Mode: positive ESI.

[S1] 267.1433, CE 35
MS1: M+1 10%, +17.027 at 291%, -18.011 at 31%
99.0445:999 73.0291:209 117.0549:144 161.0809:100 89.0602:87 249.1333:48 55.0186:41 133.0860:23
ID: Composition C11H23O7+; not identified further. Confidence 1.00. Observed at 2.4 min.
Peaks: m/z 55.0186 C3H3O+ | m/z 73.0291 C3H5O2+ | m/z 89.0602 C4H9O2+ | m/z 99.0445 C5H7O2+ | m/z 117.0549 C5H9O3+ | m/z 161.0809 C7H13O4+ | m/z 249.1333 C11H21O6+ (H2O lost)

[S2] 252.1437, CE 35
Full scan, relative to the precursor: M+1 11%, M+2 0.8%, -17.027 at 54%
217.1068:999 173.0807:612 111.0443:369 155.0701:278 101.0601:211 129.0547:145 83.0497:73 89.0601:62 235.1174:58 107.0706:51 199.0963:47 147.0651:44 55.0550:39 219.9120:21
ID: Composition C10H22NO6+; not identified further. Confidence 1.00. Observed at 2.4 min.
Peaks: m/z 83.0497 C5H7O+ | m/z 89.0601 C4H9O2+ | m/z 101.0601 C5H9O2+ | m/z 107.0706 C4H11O3+ | m/z 111.0443 C6H7O2+ | m/z 129.0547 C6H9O3+ | m/z 147.0651 C6H11O4+ | m/z 155.0701 C8H11O3+ (C2H11NO3 lost) | m/z 173.0807 C8H13O4+ (C2H9NO2 lost) | m/z 199.0963 C10H15O4+ (2 H2O + NH3 lost) | m/z 217.1068 C10H17O5+ (H2O + NH3 lost) | m/z 235.1174 C10H19O6+ (NH3 lost)

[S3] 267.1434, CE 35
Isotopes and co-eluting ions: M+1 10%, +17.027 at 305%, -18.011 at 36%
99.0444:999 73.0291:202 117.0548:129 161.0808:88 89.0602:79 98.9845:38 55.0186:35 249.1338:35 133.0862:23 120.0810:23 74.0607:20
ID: Composition C11H23O7+; not identified further. Confidence 1.00. Observed at 2.8 min.
Peaks: m/z 73.0291 C3H5O2+ | m/z 89.0602 C4H9O2+ | m/z 99.0444 C5H7O2+ | m/z 117.0548 C5H9O3+ | m/z 161.0808 C7H13O4+

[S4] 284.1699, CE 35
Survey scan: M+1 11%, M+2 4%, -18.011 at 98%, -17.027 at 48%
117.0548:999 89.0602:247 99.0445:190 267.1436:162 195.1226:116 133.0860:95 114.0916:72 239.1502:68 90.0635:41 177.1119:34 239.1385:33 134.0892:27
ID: Composition C11H26NO7+; not identified further. Confidence 1.00. Observed at 2.0 min.
Peaks: m/z 89.0602 C4H9O2+ | m/z 99.0445 C5H7O2+ | m/z 117.0548 C5H9O3+ | m/z 133.0860 C6H13O3+ | m/z 195.1226 C8H19O5+ (C3H7NO2 lost) | m/z 239.1502 C10H23O6+ (CH3NO lost) | m/z 267.1436 C11H23O7+ (NH3 lost)

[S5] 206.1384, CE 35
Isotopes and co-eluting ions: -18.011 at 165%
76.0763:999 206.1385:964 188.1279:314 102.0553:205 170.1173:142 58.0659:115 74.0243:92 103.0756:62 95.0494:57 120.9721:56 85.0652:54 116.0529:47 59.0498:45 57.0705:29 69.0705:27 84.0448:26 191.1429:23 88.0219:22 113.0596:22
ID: Dexpanthenol, C9H19NO4, [M+H]+, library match (level 2). SMILES CC(C)(CO)C(O)C(=O)NCCCO. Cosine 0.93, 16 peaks. Observed at 2.5 min.
Peaks: m/z 57.0705 C4H9+ | m/z 58.0659 C3H8N+ | m/z 59.0498 C3H7O+ | m/z 69.0705 C5H9+ | m/z 74.0243 C2H4NO2+ | m/z 76.0763 C3H10NO+ | m/z 84.0448 C4H6NO+ | m/z 85.0652 C5H9O+ | m/z 95.0494 C6H7O+ | m/z 102.0553 C4H8NO2+ (piece *C(=O)NCCCO) | m/z 103.0756 C5H11O2+ (piece *C(O)C(C)(C)CO) | m/z 113.0596 C6H9O2+ (C3H11NO2 lost) | m/z 170.1173 C9H16NO2+ (2 H2O lost) | m/z 188.1279 C9H18NO3+ (H2O lost) | m/z 206.1385 C9H20NO4+ (precursor)

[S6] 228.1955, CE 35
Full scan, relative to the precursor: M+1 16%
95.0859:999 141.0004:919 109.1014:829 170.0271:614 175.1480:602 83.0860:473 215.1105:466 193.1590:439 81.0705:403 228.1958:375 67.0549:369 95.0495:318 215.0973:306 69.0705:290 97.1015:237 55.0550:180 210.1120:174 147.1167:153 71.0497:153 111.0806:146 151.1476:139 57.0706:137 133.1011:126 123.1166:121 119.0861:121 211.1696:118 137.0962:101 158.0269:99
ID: Composition C13H26NO2+; not identified further. Confidence 1.00. Observed at 4.0 min.
Peaks: m/z 55.0550 C4H7+ | m/z 57.0706 C4H9+ | m/z 67.0549 C5H7+ | m/z 69.0705 C5H9+ | m/z 71.0497 C4H7O+ | m/z 81.0705 C6H9+ | m/z 83.0860 C6H11+ | m/z 95.0495 C6H7O+ | m/z 95.0859 C7H11+ | m/z 97.1015 C7H13+ | m/z 109.1014 C8H13+ | m/z 111.0806 C7H11O+ | m/z 119.0861 C9H11+ | m/z 123.1166 C9H15+ | m/z 133.1011 C10H13+ (C3H13NO2 lost) | m/z 147.1167 C11H15+ (C2H11NO2 lost) | m/z 151.1476 C11H19+ (C2H7NO2 lost) | m/z 175.1480 C13H19+ (2 H2O + NH3 lost) | m/z 193.1590 C13H21O+ (H2O + NH3 lost) | m/z 211.1696 C13H23O2+ (NH3 lost) | m/z 228.1958 C13H26NO2+ (precursor)

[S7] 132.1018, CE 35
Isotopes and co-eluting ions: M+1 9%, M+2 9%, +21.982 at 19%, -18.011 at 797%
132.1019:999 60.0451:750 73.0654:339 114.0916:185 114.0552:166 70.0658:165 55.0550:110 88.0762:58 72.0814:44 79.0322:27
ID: Ion C6H14NO2+, likely [M+H]+ of C6H13NO2; structure open. Confidence 0.91. Observed at 2.5 min.
Peaks: m/z 55.0550 C4H7+ (C2H7NO2 lost) | m/z 60.0451 C2H6NO+ (C4H8O lost) | m/z 70.0658 C4H8N+ (C2H6O2 lost) | m/z 72.0814 C4H10N+ (C2H4O2 lost) | m/z 73.0654 C4H9O+ (C2H5NO lost) | m/z 88.0762 C4H10NO+ (C2H4O lost) | m/z 114.0916 C6H12NO+ (H2O lost) | m/z 132.1019 C6H14NO2+ (precursor)

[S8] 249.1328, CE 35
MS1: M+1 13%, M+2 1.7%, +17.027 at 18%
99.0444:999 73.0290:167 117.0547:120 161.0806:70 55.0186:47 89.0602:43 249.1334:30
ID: Composition C11H21O6+; not identified further. Confidence 0.99. Observed at 2.4 min.
Peaks: m/z 55.0186 C3H3O+ | m/z 73.0290 C3H5O2+ | m/z 89.0602 C4H9O2+ | m/z 99.0444 C5H7O2+ | m/z 117.0547 C5H9O3+ | m/z 161.0806 C7H13O4+ (C4H8O2 lost) | m/z 249.1334 C11H21O6+ (precursor)

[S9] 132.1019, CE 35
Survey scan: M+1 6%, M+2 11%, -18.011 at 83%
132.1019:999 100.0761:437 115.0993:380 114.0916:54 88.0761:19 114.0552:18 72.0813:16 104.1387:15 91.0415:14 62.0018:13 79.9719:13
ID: Ion C6H14NO2+, likely [M+H]+ of C6H13NO2; structure open. Confidence 0.83. Observed at 4.9 min.
Peaks: m/z 88.0761 C4H10NO+ (C2H4O lost) | m/z 100.0761 C5H10NO+ (CH4O lost) | m/z 114.0916 C6H12NO+ (H2O lost) | m/z 132.1019 C6H14NO2+ (precursor)

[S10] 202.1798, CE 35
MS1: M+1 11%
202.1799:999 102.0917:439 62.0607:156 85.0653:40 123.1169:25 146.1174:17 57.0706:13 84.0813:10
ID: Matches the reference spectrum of 4-Hydroxy-1-(2-hydroxyethyl)-2,2,6,6-tetramethylpiperidine. Formula C11H23NO2, ion [M+H]+, structure CC1(C)CC(O)CC(C)(C)N1CCO. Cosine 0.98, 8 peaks. Observed at 2.3 min.
Peaks: m/z 62.0607 C2H8NO+ | m/z 84.0813 C5H10N+ tetrahydropyridinium (piperidine type) | m/z 85.0653 C5H9O+ | m/z 102.0917 C5H12NO+ | m/z 123.1169 C9H15+ (C2H9NO2 lost) | m/z 146.1174 C7H16NO2+ (C4H8 lost) | m/z 202.1799 C11H24NO2+ (precursor)

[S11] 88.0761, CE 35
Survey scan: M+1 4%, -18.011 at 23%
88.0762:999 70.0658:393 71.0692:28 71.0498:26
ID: Composition C4H10NO+; not identified further. Confidence 0.91. Observed at 4.5 min.
Peaks: m/z 70.0658 C4H8N+ (H2O lost) | m/z 71.0498 C4H7O+ (NH3 lost) | m/z 88.0762 C4H10NO+ (precursor)
Ranked candidates for C4H9NO [M+H]+: 3-methylazetidin-2-ol, CC1CNC1O, p=0.07 | 3-aminobut-3-en-2-ol, C=C(N)C(C)O, p=0.07 | 2-(1-Aziridinyl)ethanol, OCCN1CC1, p=0.06 | 2-aminobut-3-en-2-ol, C=CC(C)(N)O, p=0.04 | none of these, p=0.76

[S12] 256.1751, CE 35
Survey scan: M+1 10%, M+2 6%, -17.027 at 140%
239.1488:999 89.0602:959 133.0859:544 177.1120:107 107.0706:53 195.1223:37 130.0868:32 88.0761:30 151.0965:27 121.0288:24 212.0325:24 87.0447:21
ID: Best structure, with high confidence: pentaethylene glycol, OCCOCCOCCOCCOCCO (C10H22O6, [M+NH4]+). Class: Organooxygen compounds. Confidence 0.91. Observed at 2.1 min.
Peaks: m/z 89.0602 C4H9O2+ (piece *CCOCCO) | m/z 107.0706 C4H11O3+ (piece *OCCOCCO) | m/z 133.0859 C6H13O3+ (piece *CCOCCOCCO) | m/z 177.1120 C8H17O4+ (piece *CCOCCOCCOCCO) | m/z 239.1488 C10H23O6+ (NH3 lost)
Ranked candidates for C10H22O6 [M+NH4]+: pentaethylene glycol, OCCOCCOCCOCCOCCO, p=0.91 | none of these, p=0.09

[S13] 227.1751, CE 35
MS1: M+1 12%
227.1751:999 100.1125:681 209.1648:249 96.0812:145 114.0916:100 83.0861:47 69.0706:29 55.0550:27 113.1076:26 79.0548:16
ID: Composition C12H23N2O2+; not identified further. Confidence 0.99. Observed at 2.4 min.
Peaks: m/z 69.0706 C5H9+ | m/z 83.0861 C6H11+ | m/z 96.0812 C6H10N+ | m/z 100.1125 C6H14N+ | m/z 114.0916 C6H12NO+ | m/z 209.1648 C12H21N2O+ (H2O lost) | m/z 227.1751 C12H23N2O2+ (precursor)

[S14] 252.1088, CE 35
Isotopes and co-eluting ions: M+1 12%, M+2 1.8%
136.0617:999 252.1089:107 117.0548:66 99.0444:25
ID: Neutral formula C10H13N5O3 ([M+H]+); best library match Deoxyadenosine, SMILES Nc1ncnc2c1ncn2C1CC(O)C(CO)O1. Compound class: Purine nucleosides. Observed at 3.7 min.
Peaks: m/z 99.0444 C5H7O2+ | m/z 117.0548 C5H9O3+ (piece *C1CC(O)C(CO)O1) | m/z 136.0617 C5H6N5+ protonated adenine | m/z 252.1089 C10H14N5O3+ (precursor)

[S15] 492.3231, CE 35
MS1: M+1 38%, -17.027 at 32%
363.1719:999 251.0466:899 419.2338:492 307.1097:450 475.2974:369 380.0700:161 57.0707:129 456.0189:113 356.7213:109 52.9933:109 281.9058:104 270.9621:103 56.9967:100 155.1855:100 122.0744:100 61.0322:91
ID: Ion C28H47NO4P+, likely [M+NH4]+ of C28H43O4P; structure open. Class: Organic phosphoric acids and derivatives. Confidence 0.91. Observed at 3.1 min.
Peaks: m/z 57.0707 C4H9+ | m/z 251.0466 C12H12O4P+ | m/z 307.1097 C16H20O4P+ | m/z 363.1719 C20H28O4P+ | m/z 475.2974 C28H44O4P+ (NH3 lost)
Ranked candidates for C28H43O4P [M+NH4]+: bis(2,4-ditert-butylphenyl) hydrogen phosphate, CC(C)(C)c1ccc(OP(=O)(O)Oc2ccc(C(C)(C)C)cc2C(C)(C)C)c(C(C)(C)C)c1, p=0.53 | bis(2,6-ditert-butylphenyl) hydrogen phosphate, CC(C)(C)c1cccc(C(C)(C)C)c1OP(=O)(O)Oc1c(C(C)(C)C)cccc1C(C)(C)C, p=0.04 | bis(3,5-ditert-butylphenyl) hydrogen phosphate, CC(C)(C)c1cc(OP(=O)(O)Oc2cc(C(C)(C)C)cc(C(C)(C)C)c2)cc(C(C)(C)C)c1, p=0.03 | none of these, p=0.40

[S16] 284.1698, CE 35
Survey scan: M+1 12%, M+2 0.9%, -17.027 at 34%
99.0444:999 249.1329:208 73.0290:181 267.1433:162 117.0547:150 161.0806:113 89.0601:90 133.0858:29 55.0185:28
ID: Ion C11H26NO7+, likely [M+NH4]+ of C11H22O7; structure open. Confidence 1.00. Observed at 2.4 min.
Peaks: m/z 73.0290 C3H5O2+ | m/z 89.0601 C4H9O2+ | m/z 99.0444 C5H7O2+ | m/z 117.0547 C5H9O3+ | m/z 249.1329 C11H21O6+ (H2O + NH3 lost)
Ranked candidates for C11H22O7 [M+NH4]+: O=C(O)CCOCCOCCOCCOCCO (in silico), p=0.10 | O=C(CCOCCOCCOCCO)OCCO (in silico), p=0.05 | none of these, p=0.85

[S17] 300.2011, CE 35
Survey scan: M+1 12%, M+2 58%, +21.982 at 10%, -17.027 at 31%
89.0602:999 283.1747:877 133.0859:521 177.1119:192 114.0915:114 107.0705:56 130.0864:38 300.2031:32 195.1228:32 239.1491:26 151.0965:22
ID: Best structure, with high confidence: Hexaethylene glycol, OCCOCCOCCOCCOCCOCCO (C12H26O7, [M+NH4]+). Class: Organooxygen compounds. Confidence 0.94. Observed at 2.0 min.
Peaks: m/z 89.0602 C4H9O2+ (piece *CCOCCO) | m/z 107.0705 C4H11O3+ (piece *OCCOCCO) | m/z 133.0859 C6H13O3+ (piece *CCOCCOCCO) | m/z 300.2031 C12H30NO7+ (precursor)
Ranked candidates for C12H26O7 [M+NH4]+: Hexaethylene glycol, OCCOCCOCCOCCOCCOCCO, p=0.94 | none of these, p=0.06

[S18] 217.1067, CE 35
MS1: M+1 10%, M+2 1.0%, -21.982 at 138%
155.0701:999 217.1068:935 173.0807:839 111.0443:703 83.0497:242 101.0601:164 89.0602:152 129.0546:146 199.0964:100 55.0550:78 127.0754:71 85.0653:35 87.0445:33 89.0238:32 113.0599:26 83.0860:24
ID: Composition C10H17O5+; not identified further. Confidence 0.99. Observed at 2.4 min.
Peaks: m/z 55.0550 C4H7+ | m/z 83.0497 C5H7O+ | m/z 89.0602 C4H9O2+ | m/z 101.0601 C5H9O2+ | m/z 111.0443 C6H7O2+ | m/z 127.0754 C7H11O2+ (C3H6O3 lost) | m/z 129.0546 C6H9O3+ (C4H8O2 lost) | m/z 155.0701 C8H11O3+ (C2H6O2 lost) | m/z 173.0807 C8H13O4+ (C2H4O lost) | m/z 199.0964 C10H15O4+ (H2O lost) | m/z 217.1068 C10H17O5+ (precursor)

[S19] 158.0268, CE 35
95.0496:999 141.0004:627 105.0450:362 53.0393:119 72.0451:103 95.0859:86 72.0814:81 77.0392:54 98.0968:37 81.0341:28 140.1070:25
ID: [M+H]+ of Benzenesulfonamide (C6H7NO2S); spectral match. N=S(=O)(O)c1ccccc1. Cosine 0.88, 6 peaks. Observed at 2.2 min.
Peaks: m/z 53.0393 C4H5+ | m/z 77.0392 C6H5+ phenyl | m/z 81.0341 C5H5O+ (CH3NOS lost) | m/z 95.0496 C6H7O+ (HNOS lost) | m/z 141.0004 C6H5O2S+ (NH3 lost)

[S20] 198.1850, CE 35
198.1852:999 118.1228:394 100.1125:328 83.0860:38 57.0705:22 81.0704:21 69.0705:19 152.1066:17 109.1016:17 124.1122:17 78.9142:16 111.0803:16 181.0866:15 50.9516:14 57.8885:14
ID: Composition C12H24NO+; not identified further. Confidence 0.99. Observed at 5.1 min.
Peaks: m/z 57.0705 C4H9+ | m/z 69.0705 C5H9+ | m/z 81.0704 C6H9+ | m/z 83.0860 C6H11+ | m/z 100.1125 C6H14N+ (C6H10O lost) | m/z 109.1016 C8H13+ (C4H11NO lost) | m/z 118.1228 C6H16NO+ (C6H8 lost) | m/z 124.1122 C8H14N+ (C4H10O lost) | m/z 198.1852 C12H24NO+ (precursor)

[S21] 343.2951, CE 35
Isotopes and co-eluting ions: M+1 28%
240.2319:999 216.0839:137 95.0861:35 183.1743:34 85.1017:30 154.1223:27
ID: Composition C19H39N2O3+; not identified further. Confidence 1.00. Observed at 3.7 min.
Peaks: m/z 240.2319 C15H30NO+

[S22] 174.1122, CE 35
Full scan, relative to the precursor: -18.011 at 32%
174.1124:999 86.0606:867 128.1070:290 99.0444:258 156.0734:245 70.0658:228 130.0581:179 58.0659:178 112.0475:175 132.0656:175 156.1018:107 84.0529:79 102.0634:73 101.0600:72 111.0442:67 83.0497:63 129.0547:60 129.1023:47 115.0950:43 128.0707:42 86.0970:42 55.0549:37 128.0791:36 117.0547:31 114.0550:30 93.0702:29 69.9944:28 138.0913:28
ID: Composition C8H16NO3+; not identified further. Confidence 0.99. Observed at 2.5 min.
Peaks: m/z 55.0549 C4H7+ | m/z 58.0659 C3H8N+ | m/z 70.0658 C4H8N+ | m/z 83.0497 C5H7O+ (C3H9NO2 lost) | m/z 86.0606 C4H8NO+ (C4H8O2 lost) | m/z 86.0970 C5H12N+ (C3H4O3 lost) | m/z 99.0444 C5H7O2+ (C3H9NO lost) | m/z 101.0600 C5H9O2+ (C3H7NO lost) | m/z 111.0442 C6H7O2+ (C2H9NO lost) | m/z 128.0707 C6H10NO2+ (C2H6O lost) | m/z 128.1070 C7H14NO+ (CH2O2 lost) | m/z 129.0547 C6H9O3+ (C2H7N lost) | m/z 132.0656 C5H10NO3+ (C3H6 lost) | m/z 156.1018 C8H14NO2+ (H2O lost) | m/z 174.1124 C8H16NO3+ (precursor)

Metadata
Instrument: Q Exactive
Study design: Stable-isotope probing of natural marine microbial communities from Puget Sound seawater spiked with 13C7,15N-labelled homarine. Particulate samples were collected over a time course (0 to 96 hours) to track homarine degradation products, with unamended seawater as control.
This injection: method: HILIC positive mode DDA; run type: pooled QC; material: Marine particulate matter; chromatography: HILIC; SeQuant ZIC- pHILIC (150 x 2.1mm,5um)
Data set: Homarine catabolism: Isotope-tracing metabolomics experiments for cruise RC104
